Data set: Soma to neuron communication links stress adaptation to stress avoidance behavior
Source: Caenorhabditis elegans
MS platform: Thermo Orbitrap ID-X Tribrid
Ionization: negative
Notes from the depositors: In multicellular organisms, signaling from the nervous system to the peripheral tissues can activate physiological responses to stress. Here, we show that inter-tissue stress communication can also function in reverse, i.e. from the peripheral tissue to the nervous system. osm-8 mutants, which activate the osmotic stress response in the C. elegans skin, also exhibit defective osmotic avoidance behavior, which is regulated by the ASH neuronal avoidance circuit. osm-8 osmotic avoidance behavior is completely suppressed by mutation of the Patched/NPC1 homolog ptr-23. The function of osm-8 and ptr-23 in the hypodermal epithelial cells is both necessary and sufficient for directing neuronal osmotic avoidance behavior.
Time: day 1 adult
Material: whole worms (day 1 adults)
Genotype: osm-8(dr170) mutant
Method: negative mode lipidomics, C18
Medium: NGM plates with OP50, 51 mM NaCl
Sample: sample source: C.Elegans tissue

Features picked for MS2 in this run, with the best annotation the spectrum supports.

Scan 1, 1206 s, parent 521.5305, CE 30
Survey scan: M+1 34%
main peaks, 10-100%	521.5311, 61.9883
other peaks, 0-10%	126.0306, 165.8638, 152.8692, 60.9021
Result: No annotation.

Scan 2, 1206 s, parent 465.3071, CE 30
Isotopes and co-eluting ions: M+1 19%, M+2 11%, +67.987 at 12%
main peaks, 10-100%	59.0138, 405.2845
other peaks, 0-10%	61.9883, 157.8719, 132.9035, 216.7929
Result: Not annotated.

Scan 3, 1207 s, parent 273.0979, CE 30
main peaks, 10-100%	59.0138 [C2H3O2-], 213.0782, 273.0996 [precursor], 87.0089 [C3H3O3-], 243.3073, 73.0304 [C3H5O2-], 151.0901, 229.1072 [C11H17O5- (CO2 lost)], 57.0348 [C3H5O-]
Result: Ion formula C12H17O7-; adduct and structure open.

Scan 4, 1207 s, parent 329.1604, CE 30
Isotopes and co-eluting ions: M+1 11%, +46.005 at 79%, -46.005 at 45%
main peaks, 10-100%	59.0140 [C2H3O2-], 87.0092 [C3H3O3-], 329.1597 [precursor], 143.0715 [C7H11O3-], 115.1346, 121.1023 [C9H13-]
Result: Ion formula probably C16H25O7-.

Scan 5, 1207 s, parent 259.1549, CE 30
main peaks, 10-100%	87.0083 [C3H3O3-], 59.0139 [C2H3O2-], 259.1531 [precursor], 99.0453 [C5H7O2-], 121.0296 [C7H5O2-], 143.0713 [C7H11O3-], 87.0451 [C4H7O2-]
Result: Ion formula C13H23O5-; adduct and structure open.

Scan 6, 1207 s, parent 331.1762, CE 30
main peaks, 10-100%	59.0138 [C2H3O2-], 331.1789 [precursor], 87.0092 [C3H3O3-], 271.1185 [C13H19O6- (C3H8O lost)], 77.9669
Result: Ion formula C16H27O7-; adduct and structure open.

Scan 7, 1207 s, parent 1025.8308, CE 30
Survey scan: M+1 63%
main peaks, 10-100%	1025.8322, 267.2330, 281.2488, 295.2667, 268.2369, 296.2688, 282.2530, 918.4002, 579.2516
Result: Not annotated.

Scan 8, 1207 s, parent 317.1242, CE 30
main peaks, 10-100%	59.0138 [C2H3O2-], 99.0452 [C5H7O2-], 87.0089 [C3H3O3-], 57.0344 [C3H5O-], 257.1396
Result: Ion formula C14H21O8-; adduct and structure open.
